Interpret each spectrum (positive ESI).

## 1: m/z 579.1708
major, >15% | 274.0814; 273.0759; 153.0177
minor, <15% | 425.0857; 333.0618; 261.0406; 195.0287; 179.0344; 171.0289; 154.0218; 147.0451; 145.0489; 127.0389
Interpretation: Ion C27H31O14+, likely [M+H]+ of C27H30O14; structure open. Class: Flavonoids. It comes off at 4.3 min.
Annotated peaks: m/z 127.0389 C6H7O3+; m/z 145.0489 C6H9O4+; m/z 153.0177 C7H5O4+; m/z 171.0289 C7H7O5+; m/z 195.0287 C9H7O5+; m/z 273.0759 C15H13O5+
Possible structures for C27H30O14 [M+H]+ (probability): CC(O)(CC(=O)O)CC(=O)OCC1OC(Oc2cc(O)c3c(c2)OC(c2ccc(O)cc2)CC3=O)C(O)C(O)C1O (in silico) 0.20; not listed 0.80

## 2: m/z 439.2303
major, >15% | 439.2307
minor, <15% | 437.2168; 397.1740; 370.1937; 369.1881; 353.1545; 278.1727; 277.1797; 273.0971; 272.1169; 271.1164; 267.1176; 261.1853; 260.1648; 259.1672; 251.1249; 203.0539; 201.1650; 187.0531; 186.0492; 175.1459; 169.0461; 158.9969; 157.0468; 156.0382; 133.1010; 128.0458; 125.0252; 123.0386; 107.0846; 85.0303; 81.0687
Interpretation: Ion C21H36NaO8+, likely [M+Na]+ of C21H36O8; structure open. It comes off at 4.4 min.
Annotated peaks: m/z 107.0846 C8H11+; m/z 133.1010 C10H13+; m/z 157.0468 C5H10NaO4+; m/z 169.0461 C6H10NaO4+; m/z 203.0539 C8H11O6+; m/z 251.1249 C12H20NaO4+; m/z 259.1672 C15H24NaO2+; m/z 261.1853 C17H25O2+; m/z 271.1164 C13H19O6+; m/z 273.0971 C12H17O7+; m/z 277.1797 C17H25O3+; m/z 369.1881 C17H30NaO7+ loss of C4H6O; m/z 439.2307 C21H36NaO8+ (precursor)

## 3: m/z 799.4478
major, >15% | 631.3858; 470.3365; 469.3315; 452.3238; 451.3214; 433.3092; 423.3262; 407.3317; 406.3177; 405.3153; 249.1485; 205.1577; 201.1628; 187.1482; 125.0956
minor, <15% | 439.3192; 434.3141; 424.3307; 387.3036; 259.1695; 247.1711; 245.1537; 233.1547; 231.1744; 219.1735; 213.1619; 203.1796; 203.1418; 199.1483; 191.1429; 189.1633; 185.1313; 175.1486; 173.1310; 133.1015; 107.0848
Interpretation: Ion C41H67O15+, likely [M+H]+ of C41H66O15; structure open. It comes off at 4.4 min.
Annotated peaks: m/z 107.0848 C8H11+; m/z 125.0956 C8H13O+; m/z 133.1015 C10H13+; m/z 175.1486 C13H19+; m/z 185.1313 C14H17+; m/z 187.1482 C14H19+; m/z 189.1633 C14H21+; m/z 191.1429 C13H19O+; m/z 199.1483 C15H19+; m/z 201.1628 C15H21+; m/z 203.1418 C14H19O+; m/z 203.1796 C15H23+; m/z 205.1577 C14H21O+; m/z 219.1735 C15H23O+; m/z 231.1744 C16H23O+; m/z 245.1537 C16H21O2+; m/z 249.1485 C15H21O3+; m/z 259.1695 C17H23O2+; m/z 387.3036 C29H39+; m/z 405.3153 C29H41O+; m/z 423.3262 C29H43O2+; m/z 433.3092 C30H41O2+; m/z 439.3192 C29H43O3+; m/z 451.3214 C30H43O3+; m/z 469.3315 C30H45O4+

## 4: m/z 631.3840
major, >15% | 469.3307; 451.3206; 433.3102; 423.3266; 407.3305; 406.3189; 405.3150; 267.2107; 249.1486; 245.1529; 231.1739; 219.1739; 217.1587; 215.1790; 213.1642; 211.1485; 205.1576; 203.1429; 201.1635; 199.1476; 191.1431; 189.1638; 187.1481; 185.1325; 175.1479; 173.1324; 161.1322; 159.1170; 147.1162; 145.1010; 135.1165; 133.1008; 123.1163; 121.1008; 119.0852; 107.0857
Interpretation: Ion formula C36H55O9+; adduct and structure open. It comes off at 4.4 min.
Annotated peaks: m/z 107.0857 C8H11+; m/z 119.0852 C9H11+; m/z 121.1008 C9H13+; m/z 123.1163 C9H15+; m/z 133.1008 C10H13+; m/z 135.1165 C10H15+; m/z 145.1010 C11H13+; m/z 147.1162 C11H15+; m/z 159.1170 C12H15+; m/z 161.1322 C12H17+; m/z 173.1324 C13H17+; m/z 175.1479 C13H19+; m/z 185.1325 C14H17+; m/z 187.1481 C14H19+; m/z 189.1638 C14H21+; m/z 191.1431 C13H19O+; m/z 199.1476 C15H19+; m/z 201.1635 C15H21+; m/z 203.1429 C14H19O+; m/z 205.1576 C14H21O+; m/z 211.1485 C16H19+; m/z 213.1642 C16H21+; m/z 215.1790 C16H23+; m/z 217.1587 C15H21O+; m/z 219.1739 C15H23O+; m/z 231.1739 C16H23O+; m/z 245.1529 C16H21O2+; m/z 249.1486 C15H21O3+; m/z 267.2107 C20H27+; m/z 405.3150 C29H41O+; m/z 407.3305 C29H43O+; m/z 433.3102 C30H41O2+; m/z 451.3206 C30H43O3+; m/z 469.3307 C30H45O4+

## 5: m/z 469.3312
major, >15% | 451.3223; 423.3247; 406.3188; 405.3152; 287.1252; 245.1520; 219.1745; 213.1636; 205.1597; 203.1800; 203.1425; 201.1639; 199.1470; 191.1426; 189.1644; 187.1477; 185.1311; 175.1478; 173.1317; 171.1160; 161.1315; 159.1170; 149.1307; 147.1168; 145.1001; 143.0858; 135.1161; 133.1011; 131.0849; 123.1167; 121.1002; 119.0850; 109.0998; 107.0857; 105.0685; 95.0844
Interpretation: Ion formula C30H45O4+; adduct and structure open. Class: Prenol lipids. Possibly an in-source product of scan 3. It comes off at 4.4 min.
Annotated peaks: m/z 95.0844 C7H11+; m/z 107.0857 C8H11+; m/z 119.0850 C9H11+; m/z 121.1002 C9H13+; m/z 123.1167 C9H15+; m/z 131.0849 C10H11+; m/z 133.1011 C10H13+; m/z 135.1161 C10H15+; m/z 143.0858 C11H11+; m/z 145.1001 C11H13+; m/z 147.1168 C11H15+; m/z 159.1170 C12H15+; m/z 161.1315 C12H17+; m/z 171.1160 C13H15+; m/z 173.1317 C13H17+; m/z 175.1478 C13H19+; m/z 185.1311 C14H17+; m/z 187.1477 C14H19+; m/z 189.1644 C14H21+; m/z 191.1426 C13H19O+; m/z 199.1470 C15H19+; m/z 201.1639 C15H21+; m/z 203.1425 C14H19O+; m/z 213.1636 C16H21+; m/z 219.1745 C15H23O+; m/z 405.3152 C29H41O+ loss of CH2O2 + H2O; m/z 423.3247 C29H43O2+ loss of CH2O2

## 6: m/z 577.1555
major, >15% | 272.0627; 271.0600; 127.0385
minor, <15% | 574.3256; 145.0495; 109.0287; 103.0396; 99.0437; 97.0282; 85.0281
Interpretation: Ion C27H29O14+, likely [M+H]+ of C27H28O14; structure open. Class: Flavonoids. It comes off at 4.5 min.
Annotated peaks: m/z 97.0282 C5H5O2+; m/z 103.0396 C4H7O3+; m/z 109.0287 C6H5O2+; m/z 127.0385 C6H7O3+; m/z 145.0495 C6H9O4+; m/z 271.0600 C15H11O5+
Possible structures for C27H28O14 [M+H]+ (probability): Chamaemeloside, CC(O)(CC(=O)O)CC(=O)OCC1OC(Oc2cc(O)c3c(=O)cc(-c4ccc(O)cc4)oc3c2)C(O)C(O)C1O 0.46; not listed 0.54

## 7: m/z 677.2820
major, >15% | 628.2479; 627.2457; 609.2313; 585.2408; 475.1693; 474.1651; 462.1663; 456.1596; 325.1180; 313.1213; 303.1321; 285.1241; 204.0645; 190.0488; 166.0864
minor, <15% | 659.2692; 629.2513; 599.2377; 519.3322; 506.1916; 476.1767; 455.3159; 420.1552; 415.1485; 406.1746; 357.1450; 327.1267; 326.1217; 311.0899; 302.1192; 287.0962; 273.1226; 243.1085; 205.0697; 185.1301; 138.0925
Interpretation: Ion C35H41N4O10+, likely [M+H]+ of C35H40N4O10; structure open. Class: Tetrapyrroles and derivatives. It comes off at 4.5 min.
Annotated peaks: m/z 166.0864 C9H12NO2+; m/z 190.0488 C10H8NO3+; m/z 204.0645 C11H10NO3+; m/z 243.1085 C9H15N4O4+; m/z 273.1226 C15H17N2O3+; m/z 287.0962 C9H19O10+; m/z 302.1192 C8H20N3O9+; m/z 303.1321 C16H19N2O4+; m/z 311.0899 C18H15O5+; m/z 313.1213 C22H17O2+; m/z 325.1180 C18H17N2O4+; m/z 357.1450 C19H21N2O5+; m/z 406.1746 C23H24N3O4+; m/z 415.1485 C21H23N2O7+; m/z 420.1552 C23H22N3O5+; m/z 456.1596 C19H26N3O10+; m/z 474.1651 C26H24N3O6+; m/z 506.1916 C27H28N3O7+; m/z 585.2408 C30H37N2O10+ loss of C5H4N2; m/z 599.2377 C34H35N2O8+ loss of CH6N2O2; m/z 609.2313 C34H33N4O7+ loss of CH8O3; m/z 627.2457 C34H35N4O8+ loss of CH6O2; m/z 659.2692 C35H39N4O9+ loss of H2O
Possible structures for C35H40N4O10 [M+H]+ (probability): Ep-PxB-3, COC(=O)C1C(=O)c2c([nH]c(Cc3[nH]c(C=O)c(C)c3CCO)c2C)C1c1[nH]c(C=C2NC(=O)C(C(O)CO)=C2C)c(C)c1CCC(=O)O (in silico) 0.11; not listed 0.89

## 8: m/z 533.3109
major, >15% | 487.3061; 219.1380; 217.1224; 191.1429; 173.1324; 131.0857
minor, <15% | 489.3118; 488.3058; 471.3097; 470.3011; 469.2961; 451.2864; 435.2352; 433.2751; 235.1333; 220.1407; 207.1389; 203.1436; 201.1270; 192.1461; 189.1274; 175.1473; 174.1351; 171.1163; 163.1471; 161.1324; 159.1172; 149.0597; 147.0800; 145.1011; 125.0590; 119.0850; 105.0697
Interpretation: Ion formula C30H45O8+; adduct and structure open. It comes off at 4.6 min.
Annotated peaks: m/z 105.0697 C8H9+; m/z 119.0850 C9H11+; m/z 131.0857 C10H11+; m/z 145.1011 C11H13+; m/z 147.0800 C10H11O+; m/z 149.0597 C9H9O2+; m/z 159.1172 C12H15+; m/z 161.1324 C12H17+; m/z 163.1471 C12H19+; m/z 171.1163 C13H15+; m/z 173.1324 C13H17+; m/z 175.1473 C13H19+; m/z 189.1274 C13H17O+; m/z 191.1429 C13H19O+; m/z 201.1270 C14H17O+; m/z 203.1436 C14H19O+; m/z 217.1224 C14H17O2+; m/z 219.1380 C14H19O2+; m/z 235.1333 C14H19O3+; m/z 471.3097 C29H43O5+ loss of CH2O3; m/z 487.3061 C29H43O6+ loss of CH2O2

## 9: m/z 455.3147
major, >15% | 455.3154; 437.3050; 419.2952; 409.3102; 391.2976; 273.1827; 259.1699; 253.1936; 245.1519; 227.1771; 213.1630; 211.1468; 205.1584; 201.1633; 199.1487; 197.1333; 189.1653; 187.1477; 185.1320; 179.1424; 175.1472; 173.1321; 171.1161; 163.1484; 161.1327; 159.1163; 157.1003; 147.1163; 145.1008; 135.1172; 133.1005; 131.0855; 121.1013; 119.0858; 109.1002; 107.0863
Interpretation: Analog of Platanic acid (CC(=O)C1CCC2(C(=O)O)CCC3(C)C(CCC4C5(C)CCC(O)C(C)(C)C5CCC43C)C12); mass difference -4.0313, -H4. (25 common, 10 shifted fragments) Formula C29H42O4, [M+H]+. Suggests four fewer hydrogens (two more double bonds or rings). The link is tentative. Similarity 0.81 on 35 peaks. It comes off at 4.8 min.
Annotated peaks: m/z 109.1002 C8H13+; m/z 119.0858 C9H11+; m/z 121.1013 C9H13+; m/z 131.0855 C10H11+; m/z 133.1005 C10H13+; m/z 135.1172 C10H15+; m/z 145.1008 C11H13+; m/z 147.1163 C11H15+; m/z 157.1003 C12H13+; m/z 159.1163 C12H15+; m/z 161.1327 C12H17+; m/z 163.1484 C12H19+; m/z 171.1161 C13H15+; m/z 173.1321 C13H17+; m/z 175.1472 C13H19+; m/z 185.1320 C14H17+; m/z 187.1477 C14H19+; m/z 199.1487 C15H19+; m/z 201.1633 C15H21+; m/z 205.1584 C14H21O+; m/z 211.1468 C16H19+; m/z 213.1630 C16H21+; m/z 391.2976 C28H39O+ loss of CH2O2 + H2O; m/z 409.3102 C28H41O2+ loss of CH2O2; m/z 419.2952 C29H39O2+ loss of 2 H2O; m/z 437.3050 C29H41O3+ loss of H2O; m/z 455.3154 C29H43O4+ (precursor)

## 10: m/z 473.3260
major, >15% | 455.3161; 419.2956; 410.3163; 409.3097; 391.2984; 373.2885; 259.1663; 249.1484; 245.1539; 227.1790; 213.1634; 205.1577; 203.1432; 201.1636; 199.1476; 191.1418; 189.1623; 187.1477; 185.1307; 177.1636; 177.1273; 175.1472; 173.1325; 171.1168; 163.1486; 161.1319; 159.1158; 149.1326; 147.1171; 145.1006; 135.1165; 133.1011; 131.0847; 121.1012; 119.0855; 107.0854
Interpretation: Ion formula C29H45O5+; adduct and structure open. Class: Prenol lipids. It comes off at 4.8 min.
Annotated peaks: m/z 107.0854 C8H11+; m/z 119.0855 C9H11+; m/z 121.1012 C9H13+; m/z 131.0847 C10H11+; m/z 133.1011 C10H13+; m/z 135.1165 C10H15+; m/z 145.1006 C11H13+; m/z 147.1171 C11H15+; m/z 149.1326 C11H17+; m/z 159.1158 C12H15+; m/z 161.1319 C12H17+; m/z 163.1486 C12H19+; m/z 171.1168 C13H15+; m/z 173.1325 C13H17+; m/z 175.1472 C13H19+; m/z 177.1273 C12H17O+; m/z 177.1636 C13H21+; m/z 187.1477 C14H19+; m/z 191.1418 C13H19O+; m/z 199.1476 C15H19+; m/z 201.1636 C15H21+; m/z 203.1432 C14H19O+; m/z 205.1577 C14H21O+; m/z 213.1634 C16H21+; m/z 227.1790 C17H23+; m/z 245.1539 C16H21O2+; m/z 249.1484 C15H21O3+; m/z 373.2885 C28H37+; m/z 391.2984 C28H39O+ loss of CH6O4; m/z 409.3097 C28H41O2+ loss of CH2O2 + H2O; m/z 410.3163 C28H42O2+•; m/z 455.3161 C29H43O4+ loss of H2O

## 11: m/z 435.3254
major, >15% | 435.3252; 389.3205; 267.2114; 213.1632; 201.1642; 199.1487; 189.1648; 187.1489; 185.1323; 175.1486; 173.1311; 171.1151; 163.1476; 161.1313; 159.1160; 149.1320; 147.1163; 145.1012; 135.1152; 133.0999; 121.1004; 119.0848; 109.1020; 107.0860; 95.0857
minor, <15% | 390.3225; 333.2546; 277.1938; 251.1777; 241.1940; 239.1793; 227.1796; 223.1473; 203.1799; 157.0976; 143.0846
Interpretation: Ion formula C30H43O2+; adduct and structure open. Class: Prenol lipids. It comes off at 4.8 min.
Annotated peaks: m/z 95.0857 C7H11+; m/z 107.0860 C8H11+; m/z 119.0848 C9H11+; m/z 121.1004 C9H13+; m/z 133.0999 C10H13+; m/z 143.0846 C11H11+; m/z 145.1012 C11H13+; m/z 147.1163 C11H15+; m/z 149.1320 C11H17+; m/z 159.1160 C12H15+; m/z 161.1313 C12H17+; m/z 163.1476 C12H19+; m/z 173.1311 C13H17+; m/z 175.1486 C13H19+; m/z 185.1323 C14H17+; m/z 199.1487 C15H19+; m/z 201.1642 C15H21+; m/z 203.1799 C15H23+; m/z 213.1632 C16H21+; m/z 223.1473 C17H19+; m/z 227.1796 C17H23+; m/z 239.1793 C18H23+; m/z 241.1940 C18H25+; m/z 277.1938 C21H25+; m/z 389.3205 C29H41+ loss of CH2O2; m/z 435.3252 C30H43O2+ (precursor)

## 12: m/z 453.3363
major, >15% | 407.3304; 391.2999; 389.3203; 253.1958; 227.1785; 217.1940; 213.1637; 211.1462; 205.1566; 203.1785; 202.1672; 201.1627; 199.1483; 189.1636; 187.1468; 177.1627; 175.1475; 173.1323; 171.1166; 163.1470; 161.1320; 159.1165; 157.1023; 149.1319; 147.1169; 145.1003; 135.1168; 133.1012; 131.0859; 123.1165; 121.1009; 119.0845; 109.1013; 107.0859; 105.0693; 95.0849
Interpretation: Ion formula C30H45O3+; adduct and structure open. Class: Prenol lipids. It comes off at 4.8 min.
Annotated peaks: m/z 95.0849 C7H11+; m/z 105.0693 C8H9+; m/z 107.0859 C8H11+; m/z 109.1013 C8H13+; m/z 119.0845 C9H11+; m/z 121.1009 C9H13+; m/z 123.1165 C9H15+; m/z 131.0859 C10H11+; m/z 133.1012 C10H13+; m/z 135.1168 C10H15+; m/z 145.1003 C11H13+; m/z 147.1169 C11H15+; m/z 149.1319 C11H17+; m/z 159.1165 C12H15+; m/z 161.1320 C12H17+; m/z 163.1470 C12H19+; m/z 171.1166 C13H15+; m/z 173.1323 C13H17+; m/z 175.1475 C13H19+; m/z 177.1627 C13H21+; m/z 187.1468 C14H19+; m/z 189.1636 C14H21+; m/z 199.1483 C15H19+; m/z 201.1627 C15H21+; m/z 203.1785 C15H23+; m/z 213.1637 C16H21+; m/z 217.1940 C16H25+; m/z 227.1785 C17H23+; m/z 389.3203 C29H41+ loss of CH2O2 + H2O; m/z 391.2999 C28H39O+ loss of C2H6O2; m/z 407.3304 C29H43O+ loss of CH2O2

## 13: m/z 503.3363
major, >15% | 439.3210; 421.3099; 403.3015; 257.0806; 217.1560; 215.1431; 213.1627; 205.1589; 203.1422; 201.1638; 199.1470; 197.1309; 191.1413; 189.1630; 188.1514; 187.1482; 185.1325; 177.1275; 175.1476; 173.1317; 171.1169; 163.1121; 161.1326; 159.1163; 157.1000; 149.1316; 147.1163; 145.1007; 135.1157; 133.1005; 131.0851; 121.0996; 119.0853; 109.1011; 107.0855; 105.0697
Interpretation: Ion C30H47O6+, likely [M+H]+ of C30H46O6; structure open. It comes off at 4.8 min.
Annotated peaks: m/z 105.0697 C8H9+; m/z 107.0855 C8H11+; m/z 109.1011 C8H13+; m/z 119.0853 C9H11+; m/z 131.0851 C10H11+; m/z 133.1005 C10H13+; m/z 135.1157 C10H15+; m/z 145.1007 C11H13+; m/z 147.1163 C11H15+; m/z 149.1316 C11H17+; m/z 157.1000 C12H13+; m/z 159.1163 C12H15+; m/z 161.1326 C12H17+; m/z 163.1121 C11H15O+; m/z 171.1169 C13H15+; m/z 173.1317 C13H17+; m/z 175.1476 C13H19+; m/z 177.1275 C12H17O+; m/z 185.1325 C14H17+; m/z 187.1482 C14H19+; m/z 189.1630 C14H21+; m/z 199.1470 C15H19+; m/z 201.1638 C15H21+; m/z 203.1422 C14H19O+; m/z 205.1589 C14H21O+; m/z 213.1627 C16H21+; m/z 215.1431 C15H19O+; m/z 257.0806 C15H13O4+; m/z 421.3099 C29H41O2+ loss of CH6O4; m/z 439.3210 C29H43O3+ loss of CH2O2 + H2O

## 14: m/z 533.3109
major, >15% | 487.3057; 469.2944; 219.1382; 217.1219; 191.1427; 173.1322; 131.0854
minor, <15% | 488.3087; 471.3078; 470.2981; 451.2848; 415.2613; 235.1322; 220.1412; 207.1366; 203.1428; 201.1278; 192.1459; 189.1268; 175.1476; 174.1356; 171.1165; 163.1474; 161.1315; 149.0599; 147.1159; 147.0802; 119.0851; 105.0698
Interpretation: Ion formula C30H45O8+; adduct and structure open. It comes off at 5.0 min.
Annotated peaks: m/z 105.0698 C8H9+; m/z 119.0851 C9H11+; m/z 131.0854 C10H11+; m/z 147.0802 C10H11O+; m/z 149.0599 C9H9O2+; m/z 161.1315 C12H17+; m/z 163.1474 C12H19+; m/z 171.1165 C13H15+; m/z 173.1322 C13H17+; m/z 189.1268 C13H17O+; m/z 191.1427 C13H19O+; m/z 201.1278 C14H17O+; m/z 203.1428 C14H19O+; m/z 217.1219 C14H17O2+; m/z 219.1382 C14H19O2+; m/z 235.1322 C14H19O3+; m/z 451.2848 C29H39O4+ loss of CH6O4; m/z 469.2944 C29H41O5+ loss of CH2O2 + H2O; m/z 471.3078 C29H43O5+ loss of CH2O3; m/z 487.3057 C29H43O6+ loss of CH2O2

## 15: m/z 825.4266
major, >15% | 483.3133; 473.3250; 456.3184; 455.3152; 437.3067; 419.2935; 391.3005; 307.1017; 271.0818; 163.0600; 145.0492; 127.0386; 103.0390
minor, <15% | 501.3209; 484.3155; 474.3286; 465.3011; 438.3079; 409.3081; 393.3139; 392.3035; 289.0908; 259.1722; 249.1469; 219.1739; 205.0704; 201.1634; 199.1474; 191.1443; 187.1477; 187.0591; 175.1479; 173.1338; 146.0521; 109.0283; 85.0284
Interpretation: Ion C42H65O16+, likely [M+H]+ of C42H64O16; structure open. It comes off at 5.0 min.
Annotated peaks: m/z 85.0284 C4H5O2+; m/z 103.0390 C4H7O3+; m/z 109.0283 C6H5O2+; m/z 127.0386 C6H7O3+; m/z 145.0492 C6H9O4+; m/z 163.0600 C6H11O5+; m/z 175.1479 C13H19+; m/z 187.0591 C8H11O5+; m/z 187.1477 C14H19+; m/z 199.1474 C15H19+; m/z 201.1634 C15H21+; m/z 205.0704 C8H13O6+; m/z 219.1739 C15H23O+; m/z 289.0908 C12H17O8+; m/z 307.1017 C12H19O9+; m/z 393.3139 C28H41O+; m/z 409.3081 C28H41O2+; m/z 419.2935 C29H39O2+; m/z 455.3152 C29H43O4+; m/z 473.3250 C29H45O5+; m/z 501.3209 C30H45O6+

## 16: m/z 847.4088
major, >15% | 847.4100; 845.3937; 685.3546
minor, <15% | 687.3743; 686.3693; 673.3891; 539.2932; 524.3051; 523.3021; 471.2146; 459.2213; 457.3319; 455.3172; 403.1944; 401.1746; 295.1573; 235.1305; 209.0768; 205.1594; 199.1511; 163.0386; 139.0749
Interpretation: Ion formula C42H64NaO16+; adduct and structure open. It comes off at 5.0 min.
Annotated peaks: m/z 139.0749 C8H11O2+; m/z 163.0386 C9H7O3+; m/z 235.1305 C12H20NaO3+; m/z 401.1746 C26H25O4+; m/z 457.3319 C29H45O4+; m/z 459.2213 C22H35O10+; m/z 523.3021 C30H44NaO6+; m/z 673.3891 C36H58NaO10+; m/z 685.3546 C36H54NaO11+; m/z 847.4100 C42H64NaO16+ (precursor)

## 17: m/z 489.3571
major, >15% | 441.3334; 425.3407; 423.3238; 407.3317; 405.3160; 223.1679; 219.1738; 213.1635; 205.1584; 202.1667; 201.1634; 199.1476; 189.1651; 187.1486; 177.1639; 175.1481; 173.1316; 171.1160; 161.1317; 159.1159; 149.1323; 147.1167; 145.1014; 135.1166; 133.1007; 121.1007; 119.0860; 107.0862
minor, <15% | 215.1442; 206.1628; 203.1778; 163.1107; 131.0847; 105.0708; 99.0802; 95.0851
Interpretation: [M+H]+ of C30H48O5: euscaphic acid, CC1CCC2(C(=O)O)CCC3(C)C(=CCC4C5(C)CC(O)C(O)C(C)(C)C5CCC43C)C2C1(C)O, or an isomer much like it. Class: Prenol lipids. It comes off at 5.0 min.
Annotated peaks: m/z 95.0851 C7H11+; m/z 99.0802 C6H11O+; m/z 107.0862 C8H11+; m/z 119.0860 C9H11+; m/z 121.1007 C9H13+; m/z 131.0847 C10H11+; m/z 133.1007 C10H13+; m/z 135.1166 C10H15+; m/z 145.1014 C11H13+; m/z 147.1167 C11H15+; m/z 149.1323 C11H17+; m/z 159.1159 C12H15+; m/z 161.1317 C12H17+; m/z 163.1107 C11H15O+; m/z 171.1160 C13H15+; m/z 173.1316 C13H17+; m/z 175.1481 C13H19+; m/z 177.1639 C13H21+; m/z 187.1486 C14H19+; m/z 199.1476 C15H19+; m/z 201.1634 C15H21+; m/z 205.1584 C14H21O+; m/z 213.1635 C16H21+; m/z 219.1738 C15H23O+; m/z 223.1679 C14H23O2+; m/z 423.3238 C29H43O2+ loss of CH6O3; m/z 425.3407 C29H45O2+ loss of CH2O2 + H2O
Possible structures for C30H48O5 [M+H]+ (probability): euscaphic acid, CC1CCC2(C(=O)O)CCC3(C)C(=CCC4C5(C)CC(O)C(O)C(C)(C)C5CCC43C)C2C1(C)O 0.48; arjunic acid, CC1(C)CCC2(C(=O)O)CCC3(C)C(=CCC4C5(C)CC(O)C(O)C(C)(C)C5CCC43C)C2C1O 0.07; CC(C(=O)O)C1(O)CCC2C3=CCC4C5(C)CC(O)C(O)C(C)(C)C5CCC4(C)C3(C)CCC21C 0.04; CC1(C)CCC2(C(=O)O)CCC3(C)C(=CCC4C5(C)CC(O)C(O)C(C)(C)C5CCC43C)C2(O)C1 0.04; not listed 0.37

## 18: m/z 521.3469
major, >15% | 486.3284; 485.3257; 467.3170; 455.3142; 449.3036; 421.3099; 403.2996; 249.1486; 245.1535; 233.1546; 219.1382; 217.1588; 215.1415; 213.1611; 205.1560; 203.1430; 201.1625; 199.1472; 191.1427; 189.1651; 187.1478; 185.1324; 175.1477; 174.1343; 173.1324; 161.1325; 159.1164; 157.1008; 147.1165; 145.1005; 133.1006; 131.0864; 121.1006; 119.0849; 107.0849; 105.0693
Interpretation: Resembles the [M+H]+ spectrum of a known compound (CC1(C)CCC2(C(=O)OC3OC(CO)C(O)C(O)C3O)CCC3(C)C(=CCC4C5(C)CC(O)C(O)C(CO)(CO)C5CCC43C)C2C1O, m/z 683.4001); the precursor differs by -C6H10O5. (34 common, 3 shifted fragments) That gives C30H48O7 ([M+H]+). Suggests a hexose removed. The scaffold is a hypothesis. It comes off at 5.1 min.
Annotated peaks: m/z 105.0693 C8H9+; m/z 107.0849 C8H11+; m/z 119.0849 C9H11+; m/z 121.1006 C9H13+; m/z 133.1006 C10H13+; m/z 145.1005 C11H13+; m/z 147.1165 C11H15+; m/z 157.1008 C12H13+; m/z 159.1164 C12H15+; m/z 161.1325 C12H17+; m/z 173.1324 C13H17+; m/z 175.1477 C13H19+; m/z 185.1324 C14H17+; m/z 187.1478 C14H19+; m/z 191.1427 C13H19O+; m/z 199.1472 C15H19+; m/z 201.1625 C15H21+; m/z 203.1430 C14H19O+; m/z 217.1588 C15H21O+; m/z 245.1535 C16H21O2+; m/z 249.1486 C15H21O3+; m/z 403.2996 C29H39O+; m/z 421.3099 C29H41O2+; m/z 449.3036 C30H41O3+ loss of H8O4; m/z 455.3142 C29H43O4+ loss of CH6O3; m/z 485.3257 C30H45O5+ loss of 2 H2O

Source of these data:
Source given for the study: Homo sapiens
Mass spectrometer: maXis
Study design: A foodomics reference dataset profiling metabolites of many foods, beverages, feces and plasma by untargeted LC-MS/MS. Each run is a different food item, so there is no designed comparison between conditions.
Sample: method: C18 RP-UHPLC, positive polarity, Bruker maXis Impact; extract: ethanol; material: blackberries
Study: CIAO C18-LC-MS/MS Positive Polarity
Tags: fecal, plasma, food
